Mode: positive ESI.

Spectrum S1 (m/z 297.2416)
67.054 9 C5H7+
69.070 11 C5H9+
79.054 16 C6H7+
81.070 40 C6H9+
91.054 11 C7H7+
93.070 36 C7H9+
95.085 61 C7H11+
97.065 10 C6H9O+
97.102 11 C7H13+
107.084 11
109.101 22 C8H13+
121.102 46 C9H13+
123.117 26 C9H15+
135.117 9 C10H15+
139.112 47 C9H15O+
187.132 10 C10H19O3+
261.221 36 C18H29O+ (loss of 2 H2O)
279.231 100 C18H31O2+ (loss of H2O)
Assignment: The ion is C18H33O3+. Observed at 8.9 min.

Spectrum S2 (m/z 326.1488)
140.049 20 C10H6N+
167.060 100 C11H7N2+
168.063 8
185.070 51 C11H9N2O+
186.074 3
212.080 2
213.065 9 C12H9N2O2+
280.143 99 C17H18N3O+ (loss of CH2O2)
281.146 14
293.211 2
326.149 41 precursor
Assignment: Likely formula C18H19N3O3 ([M+H]+, ion C18H20N3O3+). Observed at 8.9 min.
Possible structures for C18H19N3O3 [M+H]+ (probability): CCC(C)C(NC(=O)c1cc2c(cn1)[nH]c1ccccc12)C(=O)O, p=0.12; CCC(C)C(NC(=O)c1nccc2c1[nH]c1ccccc12)C(=O)O (in silico), p=0.09; CC(C)CC(NC(=O)c1cc2c(cn1)[nH]c1ccccc12)C(=O)O, p=0.05; other, p=0.74

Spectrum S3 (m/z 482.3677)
57.034 13 C3H5O+
81.070 3
99.080 25 C6H11O+
101.098 4
115.075 10 C6H11O2+
117.091 7 C6H13O2+
157.122 100 C9H17O2+
158.125 4
174.128 5 C12H16N+
175.131 3
215.164 11 C12H23O3+
233.176 3
465.343 7 C24H49O8+ (loss of NH3)
482.366 5 precursor
Assignment: Likely formula C24H48O8 ([M+NH4]+, ion C24H52NO8+). Observed at 9.0 min.
Possible structures for C24H48O8 [M+NH4]+ (probability): C=CCOCC(C)OCC(C)OCC(C)OCC(C)OCC(C)OCC(C)OCC(C)O (in silico), p=0.18; C=CCOC(C)COC(C)COC(C)COC(C)COC(C)COC(C)COC(C)CO (in silico), p=0.03; other, p=0.79

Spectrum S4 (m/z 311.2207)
67.055 7 C5H7+
79.054 7 C6H7+
81.070 9 C6H9+
83.048 5 C5H7O+
85.029 5 C4H5O2+
91.055 6 C7H7+
93.070 11 C7H9+
95.085 31 C7H11+
99.079 6 C6H11O+
109.101 11 C8H13+
123.081 8 C8H11O+
133.101 9 C10H13+
137.096 14 C9H13O+
151.110 11
155.106 100 C9H15O2+
156.110 5
275.199 9 C18H27O2+ (loss of 2 H2O)
293.210 36 C18H29O3+ (loss of H2O)
Assignment: The ion is C18H31O4+. Observed at 9.0 min.

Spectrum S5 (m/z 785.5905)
357.278 100 C24H37O2+
358.281 20
375.288 16 C24H39O3+
376.293 3
Assignment: The ion is C48H81O8+. Observed at 9.0 min.
Possible structures for C24H40O4 [2M+H]+ (probability): ChenoDeoxyCholic acid, CC(CCC(=O)O)C1CCC2C3C(O)CC4CC(O)CCC4(C)C3CCC12C, p=0.30; Hyodeoxycholic acid, CC(CCC(=O)O)C1CCC2C3CC(O)C4CC(O)CCC4(C)C3CCC12C, p=0.06; other, p=0.64

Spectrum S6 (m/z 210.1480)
55.055 13 C4H7+
70.064 4
82.065 69 C5H8N+
83.085 35 C6H11+
98.060 5 C5H8NO+
110.059 38 C6H8NO+
115.054 5 C9H7+ (loss of C3H13NO2)
128.071 100 C6H10NO2+ (loss of C6H10)
169.074 4
Assignment: Likely formula C12H19NO2 ([M+H]+, ion C12H20NO2+). Observed at 9.0 min.

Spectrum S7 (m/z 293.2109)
67.054 7 C5H7+
79.054 8 C6H7+
81.070 25 C6H9+
91.054 23 C7H7+
93.070 19 C7H9+
95.050 10
95.085 17 C7H11+
105.069 14
107.084 16
109.100 10 C8H13+
131.086 10 C10H11+
133.101 13 C10H13+
149.096 7 C10H13O+
151.113 9
219.140 7
275.199 100 C18H27O2+ (loss of H2O)
276.200 7
293.215 9
Assignment: The ion is C18H29O3+. Likely class: Fatty Acyls. Observed at 9.1 min.

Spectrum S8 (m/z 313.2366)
79.055 2
81.069 2 C6H9+
91.054 2
93.070 4 C7H9+
95.085 5 C7H11+
99.081 4 C6H11O+
277.215 28 C18H29O2+ (loss of 2 H2O)
278.218 4
295.225 100 C18H31O3+ (loss of H2O)
296.229 12
Assignment: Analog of FA 18:3;O2; mass difference +2.0157, +H2. Ion C18H33O4+, neutral C18H32O4. Likely change: two more hydrogens (a reduced form). The link is tentative. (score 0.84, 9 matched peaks). Observed at 9.1 min.

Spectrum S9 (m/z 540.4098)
57.034 12 C3H5O+
59.048 4
81.070 4 C6H9+
99.080 22 C6H11O+
100.083 5
101.094 3
115.075 10 C6H11O2+
117.092 4
157.122 100 C9H17O2+
158.127 9
174.128 9 C12H16N+
175.133 6 C9H19O3+
215.163 17 C12H23O3+
216.165 3
233.174 5 C12H25O4+
523.383 6 C27H55O9+ (loss of NH3)
540.411 7 precursor
Assignment: Likely formula C27H54O9 ([M+NH4]+, ion C27H58NO9+). Observed at 9.3 min.
Possible structures for C27H54O9 [M+NH4]+ (probability): C=CCOCC(C)OCC(C)OCC(C)OCC(C)OCC(C)OCC(C)OCC(C)OCC(C)O (in silico), p=0.20; other, p=0.80

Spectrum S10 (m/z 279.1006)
67.056 5
81.070 8 C6H9+
95.086 8
105.034 9 C7H5O+
109.099 5
152.061 14 C12H8+•
165.069 20 C13H9+
166.077 5
167.085 19 C13H11+
174.128 8
176.062 9
177.069 7 C14H9+
178.077 33 C14H10+•
179.083 13
195.080 33 C14H11O+ (loss of C4H4O2)
223.075 100 C15H11O2+ (loss of C3H4O)
224.078 12
251.069 14 C16H11O3+ (loss of C2H4)
Assignment: Likely formula C18H14O3 ([M+H]+, ion C18H15O3+). Observed at 9.4 min.
Possible structures for C18H14O3 [M+H]+ (probability): 2-ethoxy-3-phenylnaphthalene-1,4-dione, CCOC1=C(c2ccccc2)C(=O)c2ccccc2C1=O, p=0.34; 2-ethoxy-6-phenylnaphthalene-1,4-dione, CCOC1=CC(=O)c2cc(-c3ccccc3)ccc2C1=O, p=0.12; 2-(4-ethoxyphenyl)naphthalene-1,4-dione, CCOc1ccc(C2=CC(=O)c3ccccc3C2=O)cc1, p=0.05; 2-ethoxy-5-phenylnaphthalene-1,4-dione, CCOC1=CC(=O)c2c(cccc2-c2ccccc2)C1=O, p=0.03; other, p=0.46

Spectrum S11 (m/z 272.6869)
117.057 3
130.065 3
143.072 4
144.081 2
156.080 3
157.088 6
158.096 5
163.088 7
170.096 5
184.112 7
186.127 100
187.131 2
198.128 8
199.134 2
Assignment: No confident match or formula. Observed at 9.4 min.

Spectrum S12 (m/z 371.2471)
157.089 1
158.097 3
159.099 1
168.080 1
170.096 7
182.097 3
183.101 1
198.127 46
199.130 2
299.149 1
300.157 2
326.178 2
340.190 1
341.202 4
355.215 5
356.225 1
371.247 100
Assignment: Not annotated. Observed at 9.4 min.

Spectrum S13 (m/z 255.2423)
130.159 100 C8H20N+
131.162 11
156.138 10 C9H18NO+ (loss of C6H13N)
255.242 33 precursor
Assignment: Likely formula C15H30N2O ([M+H]+, ion C15H31N2O+). Observed at 9.5 min.
Possible structures for C15H30N2O [M+H]+ (probability): 1,1-dibutyl-3-cyclohexylurea, CCCCN(CCCC)C(=O)NC1CCCCC1, p=0.32; 3-cyclohexyl-1,1-bis(2-methylpropyl)urea, CC(C)CN(CC(C)C)C(=O)NC1CCCCC1, p=0.17; other, p=0.51

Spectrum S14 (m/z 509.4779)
130.159 49 C8H20N+
131.162 3
156.138 4
255.242 100 C15H31N2O+
256.246 14
Assignment: The ion is C30H61N4O2+. Observed at 9.5 min.

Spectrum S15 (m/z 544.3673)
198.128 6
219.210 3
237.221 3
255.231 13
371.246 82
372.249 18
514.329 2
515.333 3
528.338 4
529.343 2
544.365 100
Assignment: No confident match or formula. Observed at 9.5 min.

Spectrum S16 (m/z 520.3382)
86.096 18 C5H12N+
104.106 50 C5H14NO+
105.110 2
125.000 16 C2H6O4P+
184.072 100 C5H15NO4P+
185.076 3
520.338 78 precursor
Assignment: LPC 18:2, C26H50NO7P, [M+H]+; lysophosphatidylcholine by its class-specific fragments. Observed at 9.5 min.

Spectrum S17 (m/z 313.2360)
67.055 25
79.054 28 C6H7+
81.069 53 C6H9+
91.054 27 C7H7+
93.070 42 C7H9+
95.086 62 C7H11+
97.100 31
107.085 27 C8H11+
109.101 49 C8H13+
121.100 39 C9H13+
125.096 51 C8H13O+
135.117 24 C10H15+
137.096 33 C9H13O+
139.112 39 C9H15O+
189.110 29
249.220 29
277.215 100 C18H29O2+ (loss of 2 H2O)
295.227 72 C18H31O3+ (loss of H2O)
Assignment: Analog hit: FA 18:2;O3 | [M+H-H2O]+ | delta +2.0157 | +H2. Ion formula C18H33O4+. The link is tentative. Observed at 9.5 min.

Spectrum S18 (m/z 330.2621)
67.054 3
81.070 9 C6H9+
91.054 4 C7H7+
93.069 4
95.085 6 C7H11+
97.101 3
107.085 3
109.101 5 C8H13+
121.101 4
125.096 4
135.116 3
139.111 5 C9H15O+
189.112 9 C9H17O4+
249.221 6 C17H29O+ (loss of CH7NO3)
277.216 38 C18H29O2+ (loss of 2 H2O + NH3)
278.218 4
295.226 100 C18H31O3+ (loss of H2O + NH3)
296.229 12
Assignment: Likely formula C18H32O4 ([M+NH4]+, ion C18H36NO4+). Observed at 9.5 min.
Possible structures for C18H32O4 [M+NH4]+ (probability): 10,13-dioxooctadecanoic acid, CCCCCC(=O)CCC(=O)CCCCCCCCC(=O)O, p=0.32; CCCCCC1OC1CC1OC1CCCCCCCC(=O)O, p=0.06; other, p=0.62

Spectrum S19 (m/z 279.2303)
67.054 37 C5H7+
79.054 16 C6H7+
81.070 92 C6H9+
82.073 5
93.069 9 C7H9+
95.085 100 C7H11+
96.089 6
107.085 11 C8H11+
109.101 30 C8H13+
123.116 20 C9H15+
135.115 9
137.132 12 C10H17+
149.132 5 C11H17+
151.148 6 C11H19+
173.131 8
186.127 6
209.153 5 C13H21O2+ (loss of C5H10)
279.231 11 precursor
Assignment: The ion is C18H31O2+. Observed at 9.5 min.

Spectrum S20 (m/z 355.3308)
45.034 3
57.071 6 C4H9+
74.096 2
83.086 4
101.096 2
103.078 3
130.159 69 C8H20N+
131.164 3
156.138 9 C9H18NO+
174.130 2
255.243 100 C15H31N2O+
256.246 7
355.331 94 precursor
Assignment: The ion is C21H43N2O2+. Observed at 9.6 min.

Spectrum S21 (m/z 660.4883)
45.034 8 C2H5O+
57.069 4
71.085 8 C5H11+
83.087 4
85.101 18 C6H13+
87.044 9 C4H7O2+
89.059 100 C4H9O2+
90.064 5
99.116 9 C7H15+
107.069 4 C4H11O3+
117.091 5 C6H13O2+
133.085 39 C6H13O3+
141.164 7 C10H21+
174.127 21 C12H16N+
177.113 15
229.216 5 C14H29O2+
643.457 5
660.485 44 precursor
Assignment: The ion is C32H70NO12+. Observed at 9.7 min.

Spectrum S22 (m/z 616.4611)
45.033 7 C2H5O+
57.069 4 C4H9+
71.085 11 C5H11+
85.101 14 C6H13+
87.044 6 C4H7O2+
89.059 100 C4H9O2+
90.063 3
107.071 5 C4H11O3+
117.091 3 C6H13O2+
133.086 34 C6H13O3+
141.163 3
174.127 16
177.111 16 C8H17O4+
185.188 3
221.143 3
599.436 13 C30H63O11+ (loss of NH3)
616.461 34 precursor
Assignment: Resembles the [M+NH4]+ spectrum of Polidocanol (CCCCCCCCCCCCOCCOCCOCCOCCOCCOCCOCCOCCOCCO, m/z 600.4681); the precursor differs by +O. So [M+NH4]+ of C30H62O11. Reads as an extra oxygen (hydroxylated or oxidized form). The scaffold is a hypothesis. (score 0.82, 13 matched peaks). Observed at 9.7 min.

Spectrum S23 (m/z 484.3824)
57.070 7 C4H9+
71.085 10 C5H11+
85.101 21 C6H13+
89.059 86 C4H9O2+
133.085 89 C6H13O3+
141.163 7 C10H21+
174.127 68 C12H16N+
177.111 38 C8H17O4+
185.189 11 C12H25O+
221.137 6 C10H21O5+
229.215 28 C14H29O2+
273.242 16
313.270 11
327.200 44 C14H31O8+
328.207 6
467.355 100 C24H51O8+ (loss of NH3)
468.361 22
484.382 18 precursor
Assignment: The ion is C24H54NO8+. Observed at 9.7 min.

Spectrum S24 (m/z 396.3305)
45.033 9 C2H5O+
57.070 8 C4H9+
71.085 8 C5H11+
85.101 18 C6H13+
89.059 100 C4H9O2+
90.063 6
107.069 8
133.086 95 C6H13O3+
141.163 11 C10H21+
151.098 9
174.128 34 C12H16N+
177.111 22 C8H17O4+
185.192 8
195.124 7
229.215 8
239.148 81 C10H23O6+
379.305 57 C20H43O6+ (loss of NH3)
380.306 11
Assignment: The ion is C20H46NO6+. Observed at 9.7 min.

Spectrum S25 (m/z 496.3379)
86.096 33 C5H12N+
104.107 49 C5H14NO+
105.109 2
125.001 15
174.127 5 C12H16N+
184.073 100 C5H15NO4P+
185.077 5
496.340 52 precursor
Assignment: Level 3: LPC 16:0 | C24H50NO7P | [M+H]+. Observed at 9.8 min.

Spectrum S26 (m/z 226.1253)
55.054 8 C4H7+
82.065 38 C5H8N+
83.068 3
83.085 15 C6H11+
99.027 5
110.059 3
116.056 3
127.020 25 C6H7OS+ (loss of C6H13N)
143.120 3
144.047 100 C6H10NOS+ (loss of C6H10)
145.049 4
Assignment: Best ion formula, uncertain: C12H20NOS+. Observed at 9.8 min.

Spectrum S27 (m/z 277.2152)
79.054 35 C6H7+
81.033 23 C5H5O+
81.070 30 C6H9+
91.054 36 C7H7+
93.069 52 C7H9+
95.049 43 C6H7O+
95.084 14 C7H11+
105.069 20 C8H9+
107.085 25 C8H11+
109.064 11 C7H9O+
119.085 11 C9H11+
121.100 11 C9H13+
133.101 18 C10H13+
135.116 17 C10H15+
147.116 19 C11H15+
151.111 61 C10H15O+
161.132 13 C12H17+
277.215 100 precursor
Assignment: The ion is C18H29O2+. Observed at 9.8 min.

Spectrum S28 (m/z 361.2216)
68.997 4 C3HO2+
87.008 4
111.008 12 C5H3O3+
129.018 97 C5H5O4+
130.022 3
139.002 8
157.012 11 C6H5O5+
185.080 100 C9H13O4+
186.083 6
259.153 2
305.163 3
361.224 3 precursor
Assignment: C18H32O7, seen as [M+H]+. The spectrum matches Tributyl citrate, CCCCOC(=O)CC(O)(CC(=O)OCCCC)C(=O)OCCCC (MSI level 2). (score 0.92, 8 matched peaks). Observed at 9.9 min.

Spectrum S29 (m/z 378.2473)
68.997 2 C3HO2+
111.007 11 C5H3O3+
129.018 55 C5H5O4+
139.003 6
157.013 5 C6H5O5+
174.127 2
185.080 100 C9H13O4+
186.084 7
259.153 19 C13H23O5+
Assignment: [M+NH4]+, C18H32O7, CCCCOC(=O)CC(O)(CC(=O)OCCCC)C(=O)OCCCC, Tributyl citrate [level 2]. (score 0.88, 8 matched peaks). Observed at 9.9 min.

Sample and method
Instrument: ESI-qQTOF Impact II
Run details: run type: medium control; extract: ethyl acetate crude extract; method: positive mode UPLC-MS/MS; medium: A1 medium
Study: Streptomyces sp. BRA-346 ChemicalElicitation Sup
